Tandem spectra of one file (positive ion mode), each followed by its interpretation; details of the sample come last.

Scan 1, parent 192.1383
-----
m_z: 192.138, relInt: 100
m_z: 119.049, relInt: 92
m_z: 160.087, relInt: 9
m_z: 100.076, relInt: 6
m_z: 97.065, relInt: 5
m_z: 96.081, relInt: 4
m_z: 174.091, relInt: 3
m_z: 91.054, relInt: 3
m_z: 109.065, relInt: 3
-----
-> Composition C12H18NO+; not identified further. Class: Benzene and substituted derivatives. Observed at 86 s.
Peak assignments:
192.138 C12H18NO+ (precursor)
119.049 C8H7O+ (C4H11N lost)
100.076 C5H10NO+ (C7H8 lost)
97.065 C6H9O+ (C6H9N lost)

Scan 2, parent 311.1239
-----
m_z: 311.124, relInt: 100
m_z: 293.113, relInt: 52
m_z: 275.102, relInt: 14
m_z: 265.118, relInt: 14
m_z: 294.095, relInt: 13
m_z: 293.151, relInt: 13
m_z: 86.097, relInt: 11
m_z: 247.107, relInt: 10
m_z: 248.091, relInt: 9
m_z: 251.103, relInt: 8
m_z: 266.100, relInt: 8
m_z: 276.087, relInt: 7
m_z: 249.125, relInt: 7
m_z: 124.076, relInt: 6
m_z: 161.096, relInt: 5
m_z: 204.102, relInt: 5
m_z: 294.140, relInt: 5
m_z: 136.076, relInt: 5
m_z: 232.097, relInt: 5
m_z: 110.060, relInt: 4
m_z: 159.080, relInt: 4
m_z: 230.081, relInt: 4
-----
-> C14H19N2O6+; most likely C14H18N2O6 as [M+H]+. No structure assigned. Observed at 87 s.
Peak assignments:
311.124 C14H19N2O6+ (precursor)
293.113 C14H17N2O5+ (H2O lost)
276.087 C14H14NO5+ (H2O + NH3 lost)
275.102 C14H15N2O4+ (2 H2O lost)
265.118 C13H17N2O4+ (CH2O2 lost)
251.103 C12H15N2O4+ (C2H4O2 lost)
248.091 C13H14NO4+ (CH5NO2 lost)
247.107 C13H15N2O3+ (CH2O2 + H2O lost)
232.097 C13H14NO3+ (CH5NO3 lost)
230.081 C13H12NO3+ (CH7NO3 lost)
204.102 C12H14NO2+ (C2H5NO4 lost)
161.096 C11H13O+ (C3H6N2O5 lost)
159.080 C11H11O+ (C3H8N2O5 lost)
136.076 C8H10NO+ (C6H9NO5 lost)
124.076 C7H10NO+ (C7H9NO5 lost)
110.060 C6H8NO+
86.097 C5H12N+

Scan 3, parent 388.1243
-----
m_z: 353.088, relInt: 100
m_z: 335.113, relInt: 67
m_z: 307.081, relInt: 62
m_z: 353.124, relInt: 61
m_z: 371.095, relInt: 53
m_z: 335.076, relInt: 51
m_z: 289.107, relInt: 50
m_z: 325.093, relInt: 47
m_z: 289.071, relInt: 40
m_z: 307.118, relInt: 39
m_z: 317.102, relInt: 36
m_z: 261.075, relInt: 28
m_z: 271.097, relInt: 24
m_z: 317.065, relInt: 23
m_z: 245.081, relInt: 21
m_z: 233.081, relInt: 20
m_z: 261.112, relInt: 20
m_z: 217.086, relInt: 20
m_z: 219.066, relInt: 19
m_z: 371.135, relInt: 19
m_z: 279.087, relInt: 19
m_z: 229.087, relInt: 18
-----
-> C16H22NO10+; most likely C16H18O10 as [M+NH4]+. No structure assigned. Observed at 87 s.
Peak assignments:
353.088 C16H17O9+ (H2O + NH3 lost)
335.076 C16H15O8+ (2 H2O + NH3 lost)
317.065 C16H13O7+ (H9NO3 lost)
307.081 C15H15O7+ (CH7NO3 lost)
289.071 C15H13O6+ (CH9NO4 lost)
279.087 C14H15O6+ (C2H7NO4 lost)
261.112 C15H17O4+ (CH5NO6 lost)
245.081 C14H13O4+ (C2H9NO6 lost)
233.081 C13H13O4+ (C3H9NO6 lost)
229.087 C14H13O3+ (C2H9NO7 lost)
219.066 C12H11O4+ (C4H11NO6 lost)
217.086 C13H13O3+ (C3H9NO7 lost)

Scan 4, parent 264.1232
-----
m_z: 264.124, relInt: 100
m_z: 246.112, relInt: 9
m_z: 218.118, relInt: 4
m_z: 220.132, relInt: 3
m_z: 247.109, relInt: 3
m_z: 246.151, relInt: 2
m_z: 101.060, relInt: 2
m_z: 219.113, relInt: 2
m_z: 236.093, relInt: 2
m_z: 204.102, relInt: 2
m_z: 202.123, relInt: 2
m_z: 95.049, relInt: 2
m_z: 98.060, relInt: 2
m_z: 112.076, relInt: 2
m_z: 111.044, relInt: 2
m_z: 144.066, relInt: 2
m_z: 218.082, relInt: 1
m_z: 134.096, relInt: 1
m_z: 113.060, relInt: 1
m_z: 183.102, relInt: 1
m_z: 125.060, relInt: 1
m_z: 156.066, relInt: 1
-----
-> Composition C14H18NO4+; not identified further. Observed at 88 s.
Peak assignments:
264.124 C14H18NO4+ (precursor)
246.112 C14H16NO3+ (H2O lost)
236.093 C12H14NO4+ (C2H4 lost)
218.118 C13H16NO2+ (CH2O2 lost)
218.082 C12H12NO3+ (C2H6O lost)
204.102 C12H14NO2+ (C2H4O2 lost)
202.123 C13H16NO+ (CH2O3 lost)
183.102 C10H15O3+ (C4H3NO lost)
156.066 C7H10NO3+ (C7H8O lost)
144.066 C6H10NO3+ (C8H8O lost)
134.096 C9H12N+ (C5H6O4 lost)
125.060 C7H9O2+ (C7H9NO2 lost)
113.060 C6H9O2+ (C8H9NO2 lost)
112.076 C6H10NO+ (C8H8O3 lost)
111.044 C6H7O2+ (C8H11NO2 lost)
101.060 C5H9O2+ (C9H9NO2 lost)
98.060 C5H8NO+ (C9H10O3 lost)
95.049 C6H7O+ (C8H11NO3 lost)

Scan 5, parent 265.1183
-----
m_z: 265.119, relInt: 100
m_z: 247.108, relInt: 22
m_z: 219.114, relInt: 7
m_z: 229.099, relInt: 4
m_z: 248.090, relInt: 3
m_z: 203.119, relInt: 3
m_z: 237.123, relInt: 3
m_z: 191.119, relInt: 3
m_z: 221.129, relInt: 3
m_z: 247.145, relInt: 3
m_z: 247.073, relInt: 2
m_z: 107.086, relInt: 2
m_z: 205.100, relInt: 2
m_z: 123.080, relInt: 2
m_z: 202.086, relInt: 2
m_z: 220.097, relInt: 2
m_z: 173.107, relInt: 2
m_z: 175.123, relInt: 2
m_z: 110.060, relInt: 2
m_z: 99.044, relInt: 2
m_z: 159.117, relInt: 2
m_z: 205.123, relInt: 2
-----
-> Composition C13H17N2O4+; not identified further. Observed at 91 s.
Peak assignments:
265.119 C13H17N2O4+ (precursor)
247.108 C13H15N2O3+ (H2O lost)
237.123 C12H17N2O3+ (CO lost)
221.129 C12H17N2O2+ (CO2 lost)
220.097 C12H14NO3+ (CH3NO lost)
202.086 C12H12NO2+ (CH5NO2 lost)
175.123 C11H15N2+ (C2H2O4 lost)
173.107 C11H13N2+ (C2H4O4 lost)
159.117 C12H15+ (CH2N2O4 lost)
123.080 C8H11O+ (C5H6N2O3 lost)
110.060 C6H8NO+ (C7H9NO3 lost)
107.086 C8H11+ (C5H6N2O4 lost)
99.044 C5H7O2+ (C8H10N2O2 lost)

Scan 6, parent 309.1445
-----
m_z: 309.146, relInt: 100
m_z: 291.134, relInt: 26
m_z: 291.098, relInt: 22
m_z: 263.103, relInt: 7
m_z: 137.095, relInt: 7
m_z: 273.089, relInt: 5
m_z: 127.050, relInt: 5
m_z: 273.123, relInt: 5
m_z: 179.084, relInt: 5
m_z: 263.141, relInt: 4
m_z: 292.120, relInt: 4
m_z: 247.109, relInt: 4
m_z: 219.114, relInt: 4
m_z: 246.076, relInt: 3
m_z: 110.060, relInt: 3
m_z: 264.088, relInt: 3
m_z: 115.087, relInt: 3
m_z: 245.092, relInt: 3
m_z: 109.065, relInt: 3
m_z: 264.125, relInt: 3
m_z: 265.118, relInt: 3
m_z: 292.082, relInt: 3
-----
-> Composition C15H21N2O5+; not identified further. Observed at 91 s.
Peak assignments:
309.146 C15H21N2O5+ (precursor)
291.134 C15H19N2O4+ (H2O lost)
273.123 C15H17N2O3+ (2 H2O lost)
265.118 C13H17N2O4+ (C2H4O lost)
263.103 C13H15N2O4+ (C2H6O lost)
246.076 C13H12NO4+ (C2H9NO lost)
245.092 C13H13N2O3+ (C2H8O2 lost)
219.114 C12H15N2O2+ (C3H6O3 lost)
127.050 C5H7N2O2+ (C10H14O3 lost)
115.087 C5H11N2O+ (C10H10O4 lost)
110.060 C6H8NO+ (C9H13NO4 lost)
109.065 C7H9O+

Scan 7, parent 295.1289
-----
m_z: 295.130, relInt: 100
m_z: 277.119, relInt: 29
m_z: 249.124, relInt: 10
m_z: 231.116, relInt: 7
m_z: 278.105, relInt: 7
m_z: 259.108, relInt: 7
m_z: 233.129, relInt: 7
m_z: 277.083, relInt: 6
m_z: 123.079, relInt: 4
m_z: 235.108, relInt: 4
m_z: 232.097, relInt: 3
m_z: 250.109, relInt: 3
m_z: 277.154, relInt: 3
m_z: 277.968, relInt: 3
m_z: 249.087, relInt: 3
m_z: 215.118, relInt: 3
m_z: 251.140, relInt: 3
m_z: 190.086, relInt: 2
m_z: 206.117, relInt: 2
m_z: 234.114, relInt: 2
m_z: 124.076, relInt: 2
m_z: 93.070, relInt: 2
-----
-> Composition C14H19N2O5+; not identified further. Observed at 92 s.
Peak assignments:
295.130 C14H19N2O5+ (precursor)
277.119 C14H17N2O4+ (H2O lost)
259.108 C14H15N2O3+ (2 H2O lost)
249.087 C12H13N2O4+ (C2H6O lost)
235.108 C12H15N2O3+ (C2H4O2 lost)
233.129 C13H17N2O2+ (CH2O3 lost)
232.097 C13H14NO3+ (CH5NO2 lost)
215.118 C13H15N2O+ (CH4O4 lost)
206.117 C12H16NO2+ (C2H3NO3 lost)
190.086 C11H12NO2+ (C3H7NO3 lost)
124.076 C7H10NO+ (C7H9NO4 lost)
93.070 C7H9+

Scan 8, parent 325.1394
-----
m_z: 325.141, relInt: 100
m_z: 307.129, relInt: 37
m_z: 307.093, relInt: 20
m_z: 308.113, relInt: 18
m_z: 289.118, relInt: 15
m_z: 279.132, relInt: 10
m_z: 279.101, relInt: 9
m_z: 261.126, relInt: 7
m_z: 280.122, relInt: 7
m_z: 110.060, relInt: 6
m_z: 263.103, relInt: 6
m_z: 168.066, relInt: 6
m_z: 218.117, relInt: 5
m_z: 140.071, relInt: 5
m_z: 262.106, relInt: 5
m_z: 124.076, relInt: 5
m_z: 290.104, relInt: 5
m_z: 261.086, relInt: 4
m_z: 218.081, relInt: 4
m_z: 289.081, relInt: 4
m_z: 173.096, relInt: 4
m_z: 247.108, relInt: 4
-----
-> Composition C15H21N2O6+; not identified further. Observed at 94 s.
Peak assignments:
325.141 C15H21N2O6+ (precursor)
308.113 C15H18NO6+ (NH3 lost)
307.129 C15H19N2O5+ (H2O lost)
289.118 C15H17N2O4+ (2 H2O lost)
263.103 C13H15N2O4+ (C2H6O2 lost)
261.086 C13H13N2O4+ (C2H8O2 lost)
247.108 C13H15N2O3+ (C2H6O3 lost)
218.117 C13H16NO2+ (C2H5NO4 lost)
218.081 C12H12NO3+ (C3H9NO3 lost)
173.096 C12H13O+ (C3H8N2O5 lost)
168.066 C8H10NO3+ (C7H11NO3 lost)
140.071 C7H10NO2+ (C8H11NO4 lost)
124.076 C7H10NO+
110.060 C6H8NO+

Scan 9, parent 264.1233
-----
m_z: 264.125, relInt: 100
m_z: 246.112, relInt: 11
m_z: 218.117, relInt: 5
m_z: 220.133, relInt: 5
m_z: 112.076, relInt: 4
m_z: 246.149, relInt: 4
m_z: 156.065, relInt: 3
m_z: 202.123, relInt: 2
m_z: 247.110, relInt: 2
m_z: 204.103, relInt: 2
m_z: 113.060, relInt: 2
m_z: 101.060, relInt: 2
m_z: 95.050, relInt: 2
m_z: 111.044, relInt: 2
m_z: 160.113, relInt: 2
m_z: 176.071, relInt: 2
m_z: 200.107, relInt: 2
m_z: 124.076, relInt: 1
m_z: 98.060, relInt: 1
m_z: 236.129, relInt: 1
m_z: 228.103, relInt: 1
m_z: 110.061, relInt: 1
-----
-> Composition C14H18NO4+; not identified further. Observed at 96 s.
Peak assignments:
264.125 C14H18NO4+ (precursor)
246.112 C14H16NO3+ (H2O lost)
228.103 C14H14NO2+ (2 H2O lost)
220.133 C13H18NO2+ (CO2 lost)
218.117 C13H16NO2+ (CH2O2 lost)
202.123 C13H16NO+ (CH2O3 lost)
200.107 C13H14NO+ (CH2O2 + H2O lost)
176.071 C10H10NO2+ (C4H8O2 lost)
160.113 C11H14N+ (C3H4O4 lost)
156.065 C7H10NO3+ (C7H8O lost)
124.076 C7H10NO+ (C7H8O3 lost)
113.060 C6H9O2+ (C8H9NO2 lost)
112.076 C6H10NO+ (C8H8O3 lost)
111.044 C6H7O2+ (C8H11NO2 lost)
110.061 C6H8NO+ (C8H10O3 lost)
101.060 C5H9O2+ (C9H9NO2 lost)
98.060 C5H8NO+ (C9H10O3 lost)
95.050 C6H7O+ (C8H11NO3 lost)

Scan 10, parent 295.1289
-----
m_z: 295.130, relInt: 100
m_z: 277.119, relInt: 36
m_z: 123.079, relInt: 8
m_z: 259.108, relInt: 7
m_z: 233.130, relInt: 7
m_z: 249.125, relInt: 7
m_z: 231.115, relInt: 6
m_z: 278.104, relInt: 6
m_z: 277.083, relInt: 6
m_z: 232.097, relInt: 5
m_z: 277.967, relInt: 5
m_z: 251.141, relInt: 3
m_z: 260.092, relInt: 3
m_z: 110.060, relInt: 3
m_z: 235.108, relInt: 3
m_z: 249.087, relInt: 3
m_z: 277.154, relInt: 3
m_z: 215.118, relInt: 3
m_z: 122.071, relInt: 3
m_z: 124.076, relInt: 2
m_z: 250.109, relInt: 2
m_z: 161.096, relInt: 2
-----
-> Composition C14H19N2O5+; not identified further. Observed at 98 s.
Peak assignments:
295.130 C14H19N2O5+ (precursor)
277.119 C14H17N2O4+ (H2O lost)
260.092 C14H14NO4+ (H2O + NH3 lost)
259.108 C14H15N2O3+ (2 H2O lost)
249.087 C12H13N2O4+ (C2H6O lost)
235.108 C12H15N2O3+ (C2H4O2 lost)
232.097 C13H14NO3+ (CH5NO2 lost)
215.118 C13H15N2O+ (CH4O4 lost)
161.096 C11H13O+ (C3H6N2O4 lost)
124.076 C7H10NO+ (C7H9NO4 lost)
110.060 C6H8NO+ (C8H11NO4 lost)

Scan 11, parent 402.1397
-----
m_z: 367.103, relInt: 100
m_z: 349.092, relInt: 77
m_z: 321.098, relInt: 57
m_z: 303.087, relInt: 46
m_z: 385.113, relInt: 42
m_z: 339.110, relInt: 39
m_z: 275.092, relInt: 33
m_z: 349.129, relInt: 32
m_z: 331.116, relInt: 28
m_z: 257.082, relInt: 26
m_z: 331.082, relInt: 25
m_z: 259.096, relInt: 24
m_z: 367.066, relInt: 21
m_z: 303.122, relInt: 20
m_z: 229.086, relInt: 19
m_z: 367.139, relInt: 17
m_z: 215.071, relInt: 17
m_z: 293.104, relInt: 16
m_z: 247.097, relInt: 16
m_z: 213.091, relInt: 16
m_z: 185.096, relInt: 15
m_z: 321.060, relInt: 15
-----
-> C17H24NO10+; most likely C17H20O10 as [M+NH4]+. No structure assigned. Observed at 99 s.
Peak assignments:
385.113 C17H21O10+ (NH3 lost)
367.103 C17H19O9+ (H2O + NH3 lost)
349.092 C17H17O8+ (2 H2O + NH3 lost)
331.082 C17H15O7+ (H9NO3 lost)
321.098 C16H17O7+ (CH7NO3 lost)
321.060 C15H13O8+ (C2H11NO2 lost)
303.087 C16H15O6+ (CH9NO4 lost)
275.092 C15H15O5+ (C2H9NO5 lost)
259.096 C15H15O4+ (C2H9NO6 lost)
257.082 C15H13O4+ (C2H11NO6 lost)
247.097 C14H15O4+ (C3H9NO6 lost)
229.086 C14H13O3+ (C3H11NO7 lost)
215.071 C13H11O3+ (C4H13NO7 lost)
213.091 C14H13O2+ (C3H11NO8 lost)
185.096 C13H13O+

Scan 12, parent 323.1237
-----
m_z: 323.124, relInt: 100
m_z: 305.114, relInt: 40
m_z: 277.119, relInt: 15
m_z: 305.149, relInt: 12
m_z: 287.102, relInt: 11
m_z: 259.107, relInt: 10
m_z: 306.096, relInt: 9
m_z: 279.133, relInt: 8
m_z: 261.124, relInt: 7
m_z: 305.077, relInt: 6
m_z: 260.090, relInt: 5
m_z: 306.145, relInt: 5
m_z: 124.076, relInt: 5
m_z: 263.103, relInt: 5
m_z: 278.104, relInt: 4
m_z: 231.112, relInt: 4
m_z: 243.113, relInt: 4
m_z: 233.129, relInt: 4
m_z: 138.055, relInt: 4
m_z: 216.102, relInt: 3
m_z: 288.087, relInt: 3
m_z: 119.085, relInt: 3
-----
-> Composition C15H19N2O6+; not identified further. Observed at 101 s.
Peak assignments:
323.124 C15H19N2O6+ (precursor)
305.114 C15H17N2O5+ (H2O lost)
288.087 C15H14NO5+ (H2O + NH3 lost)
287.102 C15H15N2O4+ (2 H2O lost)
279.133 C14H19N2O4+ (CO2 lost)
277.119 C14H17N2O4+ (CH2O2 lost)
263.103 C13H15N2O4+ (C2H4O2 lost)
261.124 C14H17N2O3+ (CH2O3 lost)
259.107 C14H15N2O3+ (CH2O2 + H2O lost)
243.113 C14H15N2O2+ (CH4O4 lost)
233.129 C13H17N2O2+ (C2H2O4 lost)
231.112 C13H15N2O2+ (C2H4O4 lost)
216.102 C13H14NO2+ (C2H5NO4 lost)
138.055 C7H8NO2+ (C8H11NO4 lost)
124.076 C7H10NO+ (C8H9NO5 lost)
119.085 C9H11+

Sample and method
Source given for the study: environmental samples
Instrument: Q Exactive
Study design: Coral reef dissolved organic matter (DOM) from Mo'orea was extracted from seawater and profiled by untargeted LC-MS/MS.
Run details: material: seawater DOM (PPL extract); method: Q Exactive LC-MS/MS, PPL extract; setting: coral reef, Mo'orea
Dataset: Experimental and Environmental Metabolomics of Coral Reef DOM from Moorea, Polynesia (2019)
